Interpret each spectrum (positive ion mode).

MsmsSpectrum(id="S1", selectedIonMz=571.2919, precursorCharge="1+", moz=[455.3109, 473.3239, 474.3142, 491.3321, 492.2545, 492.3384, 493.3460], i=[31, 117, 48, 1000, 31, 311, 46], assignment=["", "C27H46NaO5+ (H2O4S lost)", "", "C27H48NaO6+ (SO3 lost)", "", "", ""])
Ion C27H48NaO9S+, likely [M+Na]+ of C27H48O9S; structure open. Class: Steroids and steroid derivatives. Eluted at 4.6 min.
Candidates for C27H48O9S [M+Na]+, with the chance of each: 5beta-scymnol sulfate, CC(CCC(O)C(CO)COS(=O)(=O)O)C1CCC2C3C(O)CC4CC(O)CCC4(C)C3CC(O)C12C: 0.30; not listed: 0.70

MsmsSpectrum(id="S2", selectedIonMz=817.5830, precursorCharge="1+", moz=[213.1643, 255.2141, 337.2524, 338.2545, 355.2612, 356.2645, 357.2667, 373.2713, 374.2764, 375.2784, 391.2823], i=[28, 21, 86, 24, 1000, 250, 37, 614, 152, 27, 35], assignment=["", "", "C24H33O+", "", "C24H35O2+", "", "", "C24H37O3+", "", "", ""])
Ion formula C48H81O10+; adduct and structure open. Class: Steroids and steroid derivatives. Eluted at 4.9 min.
Candidates for C24H40O5 [2M+H]+, with the chance of each: cholic acid, CC(CCC(=O)O)C1CCC2C3C(O)CC4CC(O)CCC4(C)C3CC(O)C12C: 0.30; not listed: 0.70

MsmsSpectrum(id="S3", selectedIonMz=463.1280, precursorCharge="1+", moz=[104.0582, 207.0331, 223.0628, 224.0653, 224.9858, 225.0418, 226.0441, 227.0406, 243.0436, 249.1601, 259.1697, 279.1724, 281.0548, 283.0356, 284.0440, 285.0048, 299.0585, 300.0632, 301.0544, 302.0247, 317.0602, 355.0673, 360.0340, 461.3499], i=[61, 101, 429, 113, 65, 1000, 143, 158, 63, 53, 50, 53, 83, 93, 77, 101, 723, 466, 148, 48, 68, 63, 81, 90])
Ion formula C23H22F3N2O3S+; adduct and structure open. Eluted at 7.1 min.

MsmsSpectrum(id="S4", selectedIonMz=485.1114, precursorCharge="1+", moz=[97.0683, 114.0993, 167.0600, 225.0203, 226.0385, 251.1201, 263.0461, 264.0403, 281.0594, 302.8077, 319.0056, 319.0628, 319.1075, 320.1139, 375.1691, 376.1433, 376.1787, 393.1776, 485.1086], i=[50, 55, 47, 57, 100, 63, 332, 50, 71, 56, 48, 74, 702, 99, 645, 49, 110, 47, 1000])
Ion formula C23H21F3N2NaO3S+; adduct and structure open. Another ion of the same compound would help confirm this. Eluted at 7.1 min.

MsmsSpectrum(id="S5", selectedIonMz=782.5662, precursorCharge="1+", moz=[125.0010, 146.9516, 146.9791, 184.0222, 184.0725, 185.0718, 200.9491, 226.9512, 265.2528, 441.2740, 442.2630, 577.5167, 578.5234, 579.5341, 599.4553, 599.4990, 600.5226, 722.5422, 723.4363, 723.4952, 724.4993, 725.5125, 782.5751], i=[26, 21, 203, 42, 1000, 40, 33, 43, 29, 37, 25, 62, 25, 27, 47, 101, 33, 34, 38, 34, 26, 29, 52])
Ion formula C42H82NNaO8P+; adduct and structure open. Class: Glycerophospholipids. Eluted at 8.5 min.

MsmsSpectrum(id="S6", selectedIonMz=481.2965, precursorCharge="1+", moz=[107.0853, 119.0865, 121.1012, 133.1024, 135.1179, 145.1005, 147.1173, 159.1175, 161.1319, 171.1181, 173.1341, 185.1336, 199.1491, 201.1638, 213.1613, 215.1784, 227.1804, 231.1750, 255.2119, 275.2390, 355.1932, 365.3140, 369.2037, 383.3269, 384.3313, 401.3293, 463.2850, 481.3008], i=[596, 331, 288, 443, 408, 625, 996, 688, 451, 306, 483, 359, 454, 428, 537, 319, 432, 336, 514, 325, 682, 714, 524, 862, 492, 385, 1000, 338], assignment=["C8H11+", "C9H11+", "C9H13+", "C10H13+", "C10H15+", "C11H13+", "C11H15+", "C12H15+", "C12H17+", "C13H15+", "C10H21S+", "C14H17+", "C15H19+", "C15H21+", "C16H21+", "C16H23+", "", "C16H23O+", "", "", "C19H31O4S+ (C8H14O lost)", "", "", "C27H43O+ (H2O4S lost)", "", "", "C27H43O4S+ (H2O lost)", "precursor"])
Ion C27H45O5S+, likely [M+H-2H2O]+ of C27H48O7S; structure open. Class: Steroids and steroid derivatives. Eluted at 5.4 min.
Candidates for C27H48O7S [M+H-2H2O]+, with the chance of each: CC(CCCC(C)C1CCC2C3C(O)CC4CC(O)CCC4(C)C3CC(O)C12C)COS(=O)(=O)O (in silico): 0.10; not listed: 0.90

MsmsSpectrum(id="S7", selectedIonMz=512.5047, precursorCharge="1+", moz=[120.0876, 209.1387, 256.2165, 256.2615, 257.2371, 257.2690, 274.2758, 283.2606, 284.2289, 284.2687, 512.5097], i=[53, 78, 88, 1000, 78, 219, 143, 839, 56, 208, 442], assignment=["", "", "", "C16H34NO+", "", "", "C16H36NO2+", "C18H35O2+", "", "", ""])
Ion formula C32H66NO3+; adduct and structure open. Class: Fatty Acyls. Eluted at 7.5 min.

MsmsSpectrum(id="S8", selectedIonMz=496.3389, precursorCharge="1+", moz=[104.0708, 104.1099, 107.0791, 125.0046, 146.1079, 157.0992, 159.1198, 171.1175, 173.1306, 184.0218, 184.0743, 185.0528, 185.0813, 185.1210, 225.1622, 231.1689, 253.1614, 281.2119, 293.2621, 301.1530, 313.2725, 351.2036, 381.3181, 399.3180, 400.2975, 400.3325, 417.3332, 478.3312], i=[39, 314, 48, 66, 48, 47, 92, 69, 72, 79, 1000, 44, 53, 60, 66, 61, 40, 85, 44, 54, 70, 51, 67, 149, 67, 71, 85, 130], assignment=["", "", "", "", "", "", "", "C13H15+", "C13H17+", "", "", "", "C9H13O4+", "", "", "", "", "", "", "", "C19H37O3+ (C5H14NO4P lost)", "", "", "", "C22H43NO3P+ (C2H8O4 lost)", "", "", "C24H49NO6P+ (H2O lost)"])
Ion formula C24H51NO7P+; adduct and structure open. Class: Glycerophospholipids. Eluted at 5.9 min.

MsmsSpectrum(id="S9", selectedIonMz=417.3341, precursorCharge="1+", moz=[95.0852, 107.0867, 109.1012, 119.0858, 133.1037, 145.1015, 147.1181, 149.1314, 157.0983, 159.1160, 161.1332, 173.1287, 185.1290, 187.1505, 199.1472, 201.1670, 213.1619, 215.1760, 227.1766, 241.1959, 253.1929, 254.2026, 255.2100, 291.2310, 305.2439, 399.3225, 400.3290, 417.3387], i=[217, 416, 250, 246, 243, 792, 506, 145, 185, 640, 410, 332, 196, 275, 335, 214, 543, 163, 231, 183, 258, 201, 448, 352, 271, 1000, 172, 196], assignment=["C7H11+", "C8H11+", "C8H13+", "C9H11+", "", "C11H13+", "C11H15+", "C11H17+", "", "C12H15+", "C12H17+", "", "", "", "C15H19+", "", "C16H21+", "", "", "C18H25+ (C9H20O3 lost)", "", "", "C19H27+ (C8H18O3 lost)", "C19H31O2+ (C8H14O lost)", "", "C27H43O2+ (H2O lost)", "", "precursor"])
Ion formula C27H45O3+; adduct and structure open. Class: Steroids and steroid derivatives. Eluted at 4.8 min.

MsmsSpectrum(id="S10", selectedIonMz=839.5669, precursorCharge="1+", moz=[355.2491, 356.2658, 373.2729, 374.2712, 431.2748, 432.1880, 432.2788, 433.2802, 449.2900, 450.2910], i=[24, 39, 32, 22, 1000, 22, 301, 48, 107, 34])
Ion formula C48H80NaO10+; adduct and structure open. Class: Steroids and steroid derivatives. Eluted at 5.0 min.

MsmsSpectrum(id="S11", selectedIonMz=391.2825, precursorCharge="1+", moz=[95.0876, 107.0866, 119.0846, 131.0886, 133.1026, 135.1153, 145.1016, 147.1198, 157.1023, 161.1300, 175.1464, 187.1473, 199.1457, 201.1607, 211.1468, 213.1624, 215.1789, 227.1432, 227.1787, 245.1477, 255.2047, 257.2244, 259.1653, 261.1797, 309.2575, 337.2500, 355.2597, 356.2719], i=[83, 115, 87, 84, 131, 117, 150, 109, 120, 142, 90, 115, 119, 97, 107, 296, 110, 107, 208, 93, 98, 142, 104, 120, 195, 190, 1000, 132], assignment=["", "C8H11+", "C9H11+", "", "", "C10H15+", "C11H13+", "", "C12H13+", "", "C13H19+", "C14H19+", "", "", "C16H19+ (C8H20O4 lost)", "C16H21+ (C8H18O4 lost)", "C16H23+ (C8H16O4 lost)", "", "C17H23+ (C7H16O4 lost)", "", "", "", "", "", "C23H33+ (CH6O4 lost)", "C24H33O+ (3 H2O lost)", "C24H35O2+ (2 H2O lost)", ""])
Putatively cholic acid (C24H40O5, [M+H-H2O]+): CC(CCC(=O)O)C1CCC2C3C(O)CC4CC(O)CCC4(C)C3CC(O)C12C The spectrum does not separate it from 1,3,12-Trihydroxycholan-24-oic acid (CC(CCC(=O)O)C1CCC2C3CCC4CC(O)CC(O)C4(C)C3CC(O)C12C). Class: Lipids and lipid-like molecules / Steroids and steroid derivatives. Eluted at 4.9 min.

MsmsSpectrum(id="S12", selectedIonMz=541.2806, precursorCharge="1+", moz=[367.3007, 385.3080, 413.3076, 425.3043, 443.3116, 444.3139, 461.3213, 462.3249, 463.3286], i=[29, 32, 25, 52, 845, 248, 1000, 296, 75], assignment=["", "", "", "", "C26H44NaO4+ (H2O4S lost)", "", "C26H46NaO5+ (SO3 lost)", "", ""])
C26H46O8S, [M+Na]+, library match (level 2). SMILES CC(CCC(CCO)OS(=O)(=O)O)C1CCC2C3C(O)CC4CC(O)CCC4(C)C3CC(O)C12C. Class: Lipids and lipid-like molecules > Steroids and steroid derivatives. Eluted at 4.6 min.

MsmsSpectrum(id="S13", selectedIonMz=555.2953, precursorCharge="1+", moz=[439.3153, 440.3225, 457.3241, 458.3304, 475.3373, 476.3408, 477.3467], i=[70, 21, 194, 65, 1000, 288, 47], assignment=["", "", "C27H46NaO4+ (H2O4S lost)", "", "C27H48NaO5+ (SO3 lost)", "", ""])
Ion formula C27H48NaO8S+; adduct and structure open. Class: Steroids and steroid derivatives. Eluted at 4.8 min.

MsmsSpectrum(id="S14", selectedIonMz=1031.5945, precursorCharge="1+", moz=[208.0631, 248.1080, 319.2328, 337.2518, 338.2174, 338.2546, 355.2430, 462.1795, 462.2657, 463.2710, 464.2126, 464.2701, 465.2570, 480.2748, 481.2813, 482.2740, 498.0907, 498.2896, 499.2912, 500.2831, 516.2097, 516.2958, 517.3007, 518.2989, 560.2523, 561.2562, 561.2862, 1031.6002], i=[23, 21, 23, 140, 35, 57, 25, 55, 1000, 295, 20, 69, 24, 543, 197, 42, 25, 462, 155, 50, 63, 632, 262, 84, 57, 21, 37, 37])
Ion formula C52H91N2O14S2+; adduct and structure open. Class: Steroids and steroid derivatives. Eluted at 4.4 min.

MsmsSpectrum(id="S15", selectedIonMz=1065.6260, precursorCharge="1+", moz=[399.3237, 400.3279, 415.3199, 417.3348, 418.3377, 419.3418, 435.3454, 436.3492, 453.3554, 479.2809, 495.2792, 497.2915, 498.2952, 499.2927, 515.3031, 533.3180, 887.6998, 888.7050, 905.7109, 906.7156, 949.6528, 950.6532, 967.6584, 968.6598, 985.6688, 986.6692, 987.6751, 1065.6263], i=[176, 53, 24, 1000, 285, 50, 102, 33, 45, 74, 36, 747, 213, 63, 49, 30, 59, 35, 75, 49, 48, 31, 99, 60, 221, 135, 57, 56], assignment=["C27H43O2+", "", "", "C27H45O3+", "", "", "", "", "", "", "", "", "", "", "", "", "", "", "", "", "", "", "C54H95O12S+ (H2O4S lost)", "", "C54H97O13S+ (SO3 lost)", "", "", "precursor"])
Ion formula C54H97O16S2+; adduct and structure open. Class: Steroids and steroid derivatives. Eluted at 4.8 min.

MsmsSpectrum(id="S16", selectedIonMz=1087.6086, precursorCharge="1+", moz=[399.3231, 417.3357, 418.3362, 439.3175, 457.3285, 458.3325, 470.3828, 475.3379, 476.3397, 497.2910, 498.2829, 499.2865, 504.3192, 522.3260, 537.2815, 540.3449, 550.3421, 551.3514, 555.2966, 556.2994, 557.2853, 558.3490, 927.6927, 989.6481, 1007.6542, 1008.6644, 1009.6760, 1087.6182], i=[78, 191, 78, 55, 240, 64, 86, 1000, 270, 238, 65, 50, 52, 87, 62, 62, 74, 52, 782, 172, 55, 60, 97, 59, 331, 220, 107, 112], assignment=["", "", "", "", "", "", "", "", "", "", "", "", "", "", "", "", "", "", "", "", "", "", "", "C54H94NaO14+ (H2O2S2 lost)", "", "", "", ""])
Ion formula C54H96NaO16S2+; adduct and structure open. Class: Steroids and steroid derivatives. Eluted at 4.8 min.

MsmsSpectrum(id="S17", selectedIonMz=525.2848, precursorCharge="1+", moz=[427.3158, 428.3185, 429.3214, 445.3261, 446.3277], i=[1000, 280, 34, 157, 32], assignment=["C26H44NaO3+ (H2O4S lost)", "", "", "C26H46NaO4+ (SO3 lost)", ""])
Ion C26H46NaO7S+, likely [M+Na]+ of C26H46O7S; structure open. Class: Steroids and steroid derivatives. Eluted at 5.0 min.

MsmsSpectrum(id="S18", selectedIonMz=663.4536, precursorCharge="1+", moz=[147.1148, 158.9621, 226.9531, 383.1353, 384.1442, 439.1189, 439.2035, 440.2006, 495.1245, 495.2647, 496.2633, 497.2464, 551.2284, 551.3257, 552.3301, 607.3903, 608.3906, 609.3897], i=[26, 24, 48, 141, 37, 24, 412, 138, 31, 1000, 329, 53, 45, 465, 181, 182, 79, 22], assignment=["", "", "", "", "", "", "C26H32O4P+", "", "", "C30H40O4P+ (C12H24 lost)", "", "", "", "C34H48O4P+ (C8H16 lost)", "", "C38H56O4P+ (C4H8 lost)", "", ""])
Putatively Tris(2,4-di-tert-butylphenyl)phosphate (C42H63O4P, [M+H]+): c1cc(C(C)(C)C)cc(C(C)(C)C)c1OP(=O)(Oc1ccc(C(C)(C)C)cc1C(C)(C)C)Oc1ccc(C(C)(C)C)cc1C(C)(C)C. Class: Organic acids and derivatives / Organic phosphoric acids and derivatives. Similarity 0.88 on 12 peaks. Eluted at 9.8 min.

MsmsSpectrum(id="S19", selectedIonMz=369.3140, precursorCharge="1+", moz=[107.0879, 109.1030, 119.0848, 123.1173, 131.0862, 133.1013, 135.1169, 145.1030, 147.1167, 159.1192, 161.1301, 171.1169, 173.1319, 187.1478, 189.1592, 199.1513, 201.1613, 213.1568, 215.1799, 227.1794, 231.1772, 231.2097, 241.1975, 243.2092, 255.2101, 257.2245, 351.3078, 369.3152], i=[335, 198, 303, 202, 317, 324, 316, 469, 639, 494, 453, 278, 673, 490, 335, 310, 446, 384, 501, 362, 244, 185, 284, 1000, 361, 347, 403, 508], assignment=["", "", "C9H11+", "C9H15+", "C10H11+", "C10H13+", "C10H15+", "", "C11H15+", "", "", "C13H15+ (C13H26O lost)", "C13H17+ (C13H24O lost)", "C14H19+ (C12H22O lost)", "", "", "", "", "C16H23+ (C10H18O lost)", "C17H23+ (C9H18O lost)", "", "C17H27+ (C9H14O lost)", "", "C18H27+ (C8H14O lost)", "C19H27+ (C7H14O lost)", "C19H29+ (C7H12O lost)", "", "precursor"])
Ion formula C26H41O+; adduct and structure open. Class: Steroids and steroid derivatives. Eluted at 5.0 min.

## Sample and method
Source given for the study: animalia
Mass spectrometer: maXis
Preparation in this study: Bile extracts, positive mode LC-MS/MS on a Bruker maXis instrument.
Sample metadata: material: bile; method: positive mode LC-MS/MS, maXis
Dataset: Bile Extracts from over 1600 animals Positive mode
Keywords: Bile Acids, Animals, Bile Salts
